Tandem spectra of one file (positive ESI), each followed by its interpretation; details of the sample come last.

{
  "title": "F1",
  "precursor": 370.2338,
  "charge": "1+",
  "ions": [[55.055,0.07,"C4H7+"],[83.086,0.15,"C6H11+"],[126.092,1.00,"C7H12NO+"],[127.095,0.08],[164.071,0.08,"C9H10NO2+"],[165.055,0.05,"C9H9O3+"],[182.082,0.14,"C9H12NO3+ (loss of C9H20N2O2)"],[183.065,0.04,"C9H11O4+ (loss of C9H21N3O)"],[200.092,0.05,"C9H14NO4+ (loss of C9H18N2O)"],[325.176,0.10,"C16H25N2O5+ (loss of C2H7N)"]]
}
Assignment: Ion formula probably C18H32N3O5+. This ion alone may not settle the call. Retention time: 165 s.

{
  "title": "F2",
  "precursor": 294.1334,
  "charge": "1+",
  "ions": [[59.050,0.14,"C3H7O+"],[72.081,0.09,"C4H10N+"],[80.050,0.11,"C5H6N+"],[86.060,0.41,"C4H8NO+"],[86.097,0.08,"C5H12N+"],[90.977,0.09],[97.065,0.07,"C6H9O+ (loss of C9H11NO4)"],[121.065,0.11,"C8H9O+ (loss of C7H11NO4)"],[123.044,1.00,"C7H7O2+ (loss of C8H13NO3)"],[124.048,0.14],[124.076,0.06,"C7H10NO+ (loss of C8H10O4)"],[139.039,0.07,"C7H7O3+ (loss of C8H13NO2)"],[145.065,0.10,"C10H9O+ (loss of C5H11NO4)"],[146.060,0.06,"C9H8NO+ (loss of C6H12O4)"],[149.060,0.19,"C9H9O2+ (loss of C6H11NO3)"],[152.071,0.06,"C8H10NO2+ (loss of C7H10O3)"],[152.107,0.07,"C9H14NO+ (loss of C6H6O4)"],[163.075,0.10,"C10H11O2+ (loss of C5H9NO3)"],[188.071,0.10,"C11H10NO2+ (loss of C4H10O3)"],[191.071,0.40,"C11H11O3+ (loss of C4H9NO2)"],[231.102,0.08,"C14H15O3+ (loss of CH5NO2)"],[235.145,0.08],[251.185,0.07],[261.112,0.08],[264.102,0.08],[277.107,0.07,"C15H17O5+ (loss of NH3)"],[283.179,0.06],[294.133,0.14,"precursor"]]
}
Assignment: Ion formula C15H20NO5+; adduct and structure open. Retention time: 165 s.

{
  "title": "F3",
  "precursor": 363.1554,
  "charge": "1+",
  "ions": [[81.034,0.07,"C5H5O+"],[84.081,0.08,"C5H10N+"],[91.889,0.07],[108.081,0.20,"C7H10N+"],[126.092,0.09,"C7H12NO+"],[136.076,0.11,"C8H10NO+"],[139.039,0.07,"C7H7O3+"],[150.091,0.15,"C9H12NO+"],[152.071,0.56,"C8H10NO2+"],[153.074,0.08],[166.086,0.49,"C9H12NO2+ (loss of C9H11NO4)"],[167.090,0.08],[168.102,0.57,"C9H14NO2+ (loss of C9H9NO4)"],[178.087,0.06,"C10H12NO2+ (loss of C8H11NO4)"],[194.082,1.00,"C10H12NO3+ (loss of C8H11NO3)"],[194.106,0.10],[221.129,0.15,"C12H17N2O2+ (loss of C6H6O4)"],[238.131,0.07],[239.139,0.61,"C12H19N2O3+ (loss of C6H4O3)"],[240.142,0.07],[275.139,0.13,"C15H19N2O3+ (loss of C3H4O3)"],[275.175,0.08,"C16H23N2O2+ (loss of C2O4)"],[303.134,0.10,"C16H19N2O4+ (loss of C2H4O2)"],[311.094,0.07],[313.071,0.09],[317.150,0.07,"C17H21N2O4+ (loss of CH2O2)"],[345.145,0.14,"C18H21N2O5+ (loss of H2O)"],[363.154,0.12,"precursor"]]
}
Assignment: Ion formula probably C18H23N2O6+. Retention time: 166 s.

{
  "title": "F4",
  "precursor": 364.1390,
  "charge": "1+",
  "ions": [[107.049,0.39,"C7H7O+"],[108.053,0.04],[123.044,0.07,"C7H7O2+"],[189.055,0.04],[205.050,0.20,"C11H9O4+ (loss of C7H13NO3)"],[223.075,0.05,"C15H11O2+ (loss of C3H11NO5)"],[241.086,0.55,"C15H13O3+ (loss of C3H9NO4)"],[242.089,0.08],[265.086,0.07,"C17H13O3+ (loss of CH9NO4)"],[283.096,0.91,"C17H15O4+ (loss of CH7NO3)"],[284.100,0.19],[293.081,0.05,"C18H13O4+ (loss of H9NO3)"],[301.107,1.00,"C17H17O5+ (loss of CH5NO2)"],[302.110,0.20],[311.091,0.18,"C18H15O5+ (loss of 2 H2O + NH3)"],[312.095,0.03]]
}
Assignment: Likely formula C18H18O7 ([M+NH4]+, ion C18H22NO7+). Retention time: 172 s.

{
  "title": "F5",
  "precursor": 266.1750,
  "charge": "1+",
  "ions": [[55.055,0.25,"C4H7+"],[59.050,0.05,"C3H7O+"],[69.070,0.04,"C5H9+ (loss of C10H15NO3)"],[81.034,0.03,"C5H5O+ (loss of C10H19NO2)"],[83.049,0.04,"C5H7O+ (loss of C10H17NO2)"],[91.054,0.03,"C7H7+ (loss of C8H17NO3)"],[95.086,0.04,"C7H11+ (loss of C8H13NO3)"],[101.060,0.28,"C5H9O2+ (loss of C10H15NO)"],[105.070,0.04,"C8H9+ (loss of C7H15NO3)"],[121.101,0.03,"C9H13+ (loss of C6H11NO3)"],[122.097,0.18,"C8H12N+ (loss of C7H12O3)"],[126.092,0.04,"C7H12NO+ (loss of C8H12O2)"],[136.076,0.04,"C8H10NO+ (loss of C7H14O2)"],[145.032,0.12],[146.105,0.03],[156.141,0.03],[165.055,0.05,"C9H9O3+ (loss of C6H15N)"],[165.139,0.04],[166.123,0.71,"C10H16NO+ (loss of C5H8O2)"],[167.126,0.09],[176.107,0.05,"C11H14NO+ (loss of C4H10O2)"],[193.134,0.05],[221.129,0.03],[229.211,0.03],[243.044,0.03],[249.112,0.03],[250.143,0.05],[266.175,1.00,"precursor"]]
}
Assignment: Ion formula C15H24NO3+; adduct and structure open. Retention time: 176 s.

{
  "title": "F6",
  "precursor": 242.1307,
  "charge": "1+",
  "ions": [[57.070,0.05,"C4H9+ (*C(C)(C)C)"],[168.058,1.00,"C9H11ClN+ (loss of C4H10O)"],[169.061,0.10],[170.055,0.18],[186.068,0.22,"C9H13ClNO+ (*NC(C)C(O)c1cccc(Cl)c1)"],[188.065,0.05],[242.131,0.15,"precursor"]]
}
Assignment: C13H20ClNO, seen as [M+H]+; assigned to threo-Dihydrobupropion, CC(NC(C)(C)C)C(O)c1cccc(Cl)c1. Likely class: Benzene and substituted derivatives. Retention time: 178 s.
Candidates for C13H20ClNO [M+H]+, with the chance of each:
  threo-Dihydrobupropion, CC(NC(C)(C)C)C(O)c1cccc(Cl)c1 (96%)
  something else (4%)

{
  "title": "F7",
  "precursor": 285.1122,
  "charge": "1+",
  "ions": [[70.065,0.04],[86.097,0.03],[91.887,0.03],[107.049,0.07,"C7H7O+ (loss of C10H10O3)"],[131.049,0.10,"C9H7O+ (loss of C8H10O3)"],[173.060,0.05,"C11H9O2+ (loss of C6H8O2)"],[184.170,0.09],[207.081,0.14,"C15H11O+ (loss of C2H6O3)"],[208.084,0.04],[225.091,1.00,"C15H13O2+ (loss of C2H4O2)"],[226.095,0.16],[239.107,0.03],[249.091,0.04],[267.101,0.07,"C17H15O3+ (loss of H2O)"],[285.113,0.04,"precursor"]]
}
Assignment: Likely formula C17H16O4 ([M+H]+, ion C17H17O4+). Retention time: 186 s.

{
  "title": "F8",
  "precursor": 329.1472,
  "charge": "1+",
  "ions": [[69.070,0.06,"C5H9+"],[81.070,0.13,"C6H9+"],[83.086,0.05,"C6H11+"],[86.096,0.05,"C5H12N+"],[93.070,0.07,"C7H9+"],[95.085,0.06,"C7H11+"],[107.085,0.05,"C8H11+"],[119.086,0.05,"C9H11+"],[121.102,0.07,"C9H13+"],[123.044,0.05,"C7H7O2+"],[123.117,0.04,"C9H15+"],[125.096,0.18,"C8H13O+"],[131.086,0.05,"C10H11+ (loss of C6H11N2NaO4)"],[133.065,0.13,"C9H9O+ (loss of C7H13N2NaO3)"],[133.101,0.06,"C10H13+ (loss of C6H9N2NaO4)"],[147.117,0.05,"C11H15+ (loss of C5H7N2NaO4)"],[150.037,0.05],[178.032,0.26],[179.035,0.12],[191.034,0.36,"C10H7O4+ (loss of C6H15N2Na)"],[192.038,0.08],[249.148,0.06,"C15H21O3+ (loss of CHN2NaO)"],[275.201,0.06],[283.107,0.05],[284.128,0.06],[293.212,0.06],[311.103,0.05],[329.147,1.00,"precursor"]]
}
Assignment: Ion formula C16H22N2NaO4+; adduct and structure open. This ion alone may not settle the call. Retention time: 193 s.

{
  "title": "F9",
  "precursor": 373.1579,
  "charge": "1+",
  "ions": [[55.055,0.04],[67.055,0.05,"C5H7+"],[69.070,0.03],[72.081,0.12,"C4H10N+ (*CCN(C)C)"],[74.024,0.04,"C2H4NO2+"],[81.070,0.05,"C6H9+"],[90.977,0.06],[93.070,0.06,"C7H9+"],[95.086,0.06,"C7H11+"],[107.086,0.03],[109.101,0.03],[121.102,0.03],[150.037,0.06,"C8H8NS+"],[178.032,1.00,"C9H8NOS+ (loss of C11H17NO2)"],[179.036,0.11],[373.159,0.11,"precursor"]]
}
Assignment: C20H24N2O3S, seen as [M+H]+; assigned to Desacetyldiltiazem, COc1ccc(C2Sc3ccccc3N(CCN(C)C)C(=O)C2O)cc1. Likely class: Benzothiazepines. Retention time: 215 s.
Candidates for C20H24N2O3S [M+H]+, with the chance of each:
  Desacetyldiltiazem, COc1ccc(C2Sc3ccccc3N(CCN(C)C)C(=O)C2O)cc1 (94%)
  something else (6%)

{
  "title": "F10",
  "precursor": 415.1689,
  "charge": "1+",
  "ions": [[72.081,0.05,"C4H10N+ (*CCN(C)C)"],[137.060,0.06,"C8H9O2+"],[150.037,0.05,"C8H8NS+"],[178.032,1.00,"C9H8NOS+"],[179.036,0.10],[310.090,0.04,"C18H16NO2S+ (loss of C4H11NO2)"],[415.169,0.07,"precursor"]]
}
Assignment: Level 2: Diltiazem | C22H26N2O4S | [M+H]+ | COc1ccc(C2Sc3ccccc3N(CCN(C)C)C(=O)C2OC(C)=O)cc1 Regioisomers cannot be ruled out by MS2. (Organoheterocyclic compounds / Benzothiazepines). Retention time: 220 s.

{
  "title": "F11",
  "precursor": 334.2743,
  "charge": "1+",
  "ions": [[58.066,0.25,"C3H8N+"],[91.054,0.72,"C7H7+"],[92.058,0.05],[97.065,0.04,"C6H9O+"],[122.060,0.06,"C7H8NO+"],[138.092,0.08,"C8H12NO+ (loss of C13H24O)"],[140.107,0.04,"C8H14NO+ (loss of C13H22O)"],[150.055,0.13,"C8H8NO2+ (loss of C13H28)"],[152.071,0.02],[164.071,0.05,"C9H10NO2+ (loss of C12H26)"],[242.212,0.35,"C14H28NO2+ (loss of C7H8)"],[243.215,0.05],[259.144,0.04],[272.128,0.05],[289.155,0.14],[334.274,1.00,"precursor"]]
}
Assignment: Likely formula C21H36NO2 ([M]+, ion C21H36NO2+). Likely class: Benzene and substituted derivatives. Retention time: 228 s.
Candidates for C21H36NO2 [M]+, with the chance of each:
  C[N+](C)(CCCCCCCCCCCC(=O)O)Cc1ccccc1 (in silico) (20%)
  something else (80%)

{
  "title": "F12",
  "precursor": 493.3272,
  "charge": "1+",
  "ions": [[55.055,0.04],[67.055,0.04],[81.034,0.03],[81.070,0.07,"C6H9+"],[85.029,0.04],[91.054,0.04],[95.086,0.07,"C7H11+"],[119.086,0.05,"C9H11+"],[121.101,0.04,"C9H13+"],[126.092,0.03],[133.102,0.04,"C10H13+"],[141.066,1.00,"C6H9N2O2+"],[142.070,0.05],[414.337,0.09],[415.295,0.04],[475.317,0.18,"C27H43N2O5+ (loss of H2O)"],[476.320,0.04],[493.327,0.10,"precursor"]]
}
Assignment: Ion formula probably C27H45N2O6+. Retention time: 229 s.
